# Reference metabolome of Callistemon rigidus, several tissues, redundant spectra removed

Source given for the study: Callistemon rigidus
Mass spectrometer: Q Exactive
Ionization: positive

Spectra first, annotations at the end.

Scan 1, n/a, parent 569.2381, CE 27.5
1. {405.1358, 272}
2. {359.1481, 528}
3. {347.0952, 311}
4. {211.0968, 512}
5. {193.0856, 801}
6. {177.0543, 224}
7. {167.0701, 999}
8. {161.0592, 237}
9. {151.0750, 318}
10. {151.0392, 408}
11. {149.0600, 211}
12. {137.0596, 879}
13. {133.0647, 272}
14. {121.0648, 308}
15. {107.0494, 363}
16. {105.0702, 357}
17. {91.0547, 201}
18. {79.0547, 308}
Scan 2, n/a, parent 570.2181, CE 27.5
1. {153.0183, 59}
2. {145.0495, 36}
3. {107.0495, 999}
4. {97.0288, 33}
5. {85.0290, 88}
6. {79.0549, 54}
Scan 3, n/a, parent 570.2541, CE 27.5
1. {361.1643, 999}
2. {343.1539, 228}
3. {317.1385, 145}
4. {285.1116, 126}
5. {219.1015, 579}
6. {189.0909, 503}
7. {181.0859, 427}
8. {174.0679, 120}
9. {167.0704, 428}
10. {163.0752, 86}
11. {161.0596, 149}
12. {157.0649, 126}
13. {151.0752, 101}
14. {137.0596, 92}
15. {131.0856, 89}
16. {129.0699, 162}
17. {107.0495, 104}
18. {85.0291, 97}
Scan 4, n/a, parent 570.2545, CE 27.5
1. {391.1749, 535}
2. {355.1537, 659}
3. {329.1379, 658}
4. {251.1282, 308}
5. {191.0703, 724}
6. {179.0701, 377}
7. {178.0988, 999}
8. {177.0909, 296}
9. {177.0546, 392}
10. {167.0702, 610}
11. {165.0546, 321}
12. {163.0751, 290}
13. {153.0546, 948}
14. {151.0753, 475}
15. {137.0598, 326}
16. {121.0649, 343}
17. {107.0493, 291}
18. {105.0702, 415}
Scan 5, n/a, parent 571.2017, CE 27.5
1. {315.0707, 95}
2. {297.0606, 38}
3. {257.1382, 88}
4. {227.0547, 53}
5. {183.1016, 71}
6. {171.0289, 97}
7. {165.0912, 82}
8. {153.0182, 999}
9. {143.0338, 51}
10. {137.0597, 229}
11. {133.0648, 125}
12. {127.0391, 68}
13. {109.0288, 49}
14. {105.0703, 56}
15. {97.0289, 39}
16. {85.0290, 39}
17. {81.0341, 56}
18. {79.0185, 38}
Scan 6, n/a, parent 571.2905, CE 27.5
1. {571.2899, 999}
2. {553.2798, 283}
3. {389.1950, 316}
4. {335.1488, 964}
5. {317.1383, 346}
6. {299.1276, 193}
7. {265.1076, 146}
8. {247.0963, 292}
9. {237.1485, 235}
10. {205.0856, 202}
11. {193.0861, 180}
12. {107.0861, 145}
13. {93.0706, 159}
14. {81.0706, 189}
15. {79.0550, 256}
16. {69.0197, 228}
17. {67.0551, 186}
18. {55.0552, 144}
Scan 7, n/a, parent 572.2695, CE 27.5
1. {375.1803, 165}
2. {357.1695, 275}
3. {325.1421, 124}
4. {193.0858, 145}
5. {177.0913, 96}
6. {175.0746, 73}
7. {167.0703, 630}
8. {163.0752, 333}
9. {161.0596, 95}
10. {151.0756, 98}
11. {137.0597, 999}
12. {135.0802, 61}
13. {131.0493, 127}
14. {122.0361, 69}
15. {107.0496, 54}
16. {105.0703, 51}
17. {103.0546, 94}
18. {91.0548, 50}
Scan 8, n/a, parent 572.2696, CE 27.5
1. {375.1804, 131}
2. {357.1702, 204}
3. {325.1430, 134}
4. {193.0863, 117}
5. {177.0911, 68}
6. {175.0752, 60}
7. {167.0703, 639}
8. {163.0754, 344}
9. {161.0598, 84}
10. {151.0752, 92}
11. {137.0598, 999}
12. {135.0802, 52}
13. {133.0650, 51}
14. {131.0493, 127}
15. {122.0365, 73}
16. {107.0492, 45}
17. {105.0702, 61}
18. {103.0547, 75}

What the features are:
1 (569.2381): The ion is C31H37O10+. Confidence 0.97.
Peak assignments: 79.0547: C6H7+; 91.0547: C7H7+; 105.0702: C8H9+; 107.0494: C7H7O+; 121.0648: C8H9O+; 133.0647: C9H9O+; 137.0596: C8H9O2+; 149.0600: C9H9O2+; 151.0392: C8H7O3+; 151.0750: C9H11O2+; 161.0592: C10H9O2+; 167.0701: C9H11O3+; 177.0543: C10H9O3+; 193.0856: C11H13O3+; 211.0968: C11H15O4+; 359.1481: C20H23O6+
2 (570.2181): Likely formula C26H32O13 ([M+NH4]+, ion C26H36NO13+). Likely class: Organooxygen compounds.
Peak assignments: 79.0549: C6H7+; 85.0290: C4H5O2+; 107.0495: C7H7O+; 153.0183: C7H5O4+
3 (570.2541): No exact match. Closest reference: a known compound, COc1ccc(C2Oc3c(OC)cc(CCCO)cc3C2COC2OC(CO)C(O)C(O)C2O)cc1OC ([M+NH4]+ 554.2596), shifted by +15.9949 (+O). Formula C27H36O12, [M+NH4]+. The scaffold is a hypothesis.
Peak assignments: 85.0291: C4H5O2+; 107.0495: C7H7O+; 129.0699: C10H9+; 131.0856: C10H11+; 137.0596: C8H9O2+; 151.0752: C9H11O2+; 157.0649: C11H9O+; 161.0596: C10H9O2+; 163.0752: C10H11O2+; 167.0704: C9H11O3+; 174.0679: C11H10O2+•; 181.0859: C10H13O3+; 189.0909: C12H13O2+; 285.1116: C17H17O4+; 317.1385: C18H21O5+; 343.1539: C20H23O5+; 361.1643: C20H25O6+
4 (570.2545): Tentative composition C27H40NO12+.
Peak assignments: 105.0702: C8H9+; 107.0493: C7H7O+; 121.0649: C8H9O+; 137.0598: C8H9O2+; 151.0753: C9H11O2+; 153.0546: C8H9O3+; 163.0751: C10H11O2+; 165.0546: C9H9O3+; 167.0702: C9H11O3+; 177.0546: C10H9O3+; 177.0909: C11H13O2+; 178.0988: C11H14O2+•; 179.0701: C10H11O3+; 191.0703: C11H11O3+; 251.1282: C14H19O4+; 329.1379: C19H21O5+; 391.1749: C21H27O7+
5 (571.2017): Likely formula C26H34O14 ([M+H]+, ion C26H35O14+). Confidence 0.99.
Peak assignments: 81.0341: C5H5O+; 105.0703: C8H9+; 109.0288: C6H5O2+; 127.0391: C6H7O3+; 133.0648: C9H9O+; 137.0597: C8H9O2+; 143.0338: C6H7O4+; 153.0182: C7H5O4+; 165.0912: C10H13O2+; 171.0289: C7H7O5+; 183.1016: C10H15O3+; 227.0547: C10H11O6+; 257.1382: C13H21O5+; 315.0707: C13H15O9+
6 (571.2905): Tentative composition C32H43O9+.
Peak assignments: 55.0552: C4H7+; 67.0551: C5H7+; 79.0550: C6H7+; 81.0706: C6H9+; 93.0706: C7H9+; 107.0861: C8H11+; 193.0861: C11H13O3+; 205.0856: C12H13O3+; 237.1485: C14H21O3+; 247.0963: C14H15O4+; 265.1076: C14H17O5+; 299.1276: C18H19O4+; 317.1383: C18H21O5+; 335.1488: C18H23O6+; 389.1950: C22H29O6+; 553.2798: C32H41O8+ (loss of H2O); 571.2899: C32H43O9+ (precursor)
7 (572.2695): Likely formula C27H38O12 ([M+NH4]+, ion C27H42NO12+). Likely class: Lignan glycosides.
Peak assignments: 91.0548: C7H7+; 103.0546: C8H7+; 105.0703: C8H9+; 107.0496: C7H7O+; 131.0493: C9H7O+; 135.0802: C9H11O+; 137.0597: C8H9O2+; 151.0756: C9H11O2+; 161.0596: C10H9O2+; 163.0752: C10H11O2+; 167.0703: C9H11O3+; 177.0913: C11H13O2+; 193.0858: C11H13O3+; 375.1803: C21H27O6+
Chance of each structure for C27H38O12 [M+NH4]+: COc1cc(CC(COC2OC(CO)C(O)C(O)C2O)C(CO)Cc2cc(OC)c(O)c(OC)c2)ccc1O (in silico) 0.11; COc1cc(CC(CO)C(COC2OC(CO)C(O)C(O)C2O)Cc2cc(OC)c(O)c(OC)c2)ccc1O (in silico) 0.06; not listed 0.83
8 (572.2696): Likely formula C27H38O12 ([M+NH4]+, ion C27H42NO12+). Likely class: Lignan glycosides. Confidence 0.97.
Peak assignments: 103.0547: C8H7+; 105.0702: C8H9+; 107.0492: C7H7O+; 131.0493: C9H7O+; 133.0650: C9H9O+; 135.0802: C9H11O+; 137.0598: C8H9O2+; 151.0752: C9H11O2+; 161.0598: C10H9O2+; 163.0754: C10H11O2+; 167.0703: C9H11O3+; 175.0752: C11H11O2+; 177.0911: C11H13O2+; 193.0863: C11H13O3+; 375.1804: C21H27O6+
Chance of each structure for C27H38O12 [M+NH4]+: COc1cc(CC(COC2OC(CO)C(O)C(O)C2O)C(CO)Cc2cc(OC)c(O)c(OC)c2)ccc1O (in silico) 0.11; COc1cc(CC(CO)C(COC2OC(CO)C(O)C(O)C2O)Cc2cc(OC)c(O)c(OC)c2)ccc1O (in silico) 0.06; not listed 0.83
